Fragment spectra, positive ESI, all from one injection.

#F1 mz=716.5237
575.5039:999[C37H67O4+] 576.5068:459 573.4898:193[C37H65O4+] 577.5121:85 574.4902:81 239.2374:56[C16H31O+] 263.2358:46[C18H31O+] 306.2791:41[C20H36NO+] 313.2733:38 337.2765:29 95.0853:26 123.1159:23 149.1325:21
Assignment: Level 3: PE 34:2 | C39H74NO8P | [M+H]+. RT 572 s.

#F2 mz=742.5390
601.5197:999[C39H69O4+] 602.5236:445 184.0729:221[C5H15NO4P+] 603.5276:85 265.2525:64[C18H33O+] 599.5068:54 263.2376:50[C18H31O+] 308.2951:41[C20H38NO+] 339.2904:32 306.2791:31 337.2737:31 135.1174:29 95.0859:28 397.3831:26 123.1159:26 121.1014:25 600.5073:24 149.1340:21 109.1016:21
Assignment: Composition C41H77NO8P+; not identified further. Likely class: Glycerophospholipids. RT 581 s.

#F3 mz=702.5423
184.0729:999[C5H15NO4P+] 699.4799:369 699.9761:283 700.4807:175 702.5414:91[C39H77NO7P+ precursor] 700.9780:44 603.5363:39 601.5143:27 185.0730:24 699.4046:21
Assignment: Composition C39H77NO7P+; not identified further. Likely class: Glycerophospholipids. RT 573 s.

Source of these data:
Source given for the study: food metagenome
Mass spectrometer: maXis
Material: Roasted Sesame Seed
Study: GFOP - subsets - Qemistree
Tags: food, global foodomics
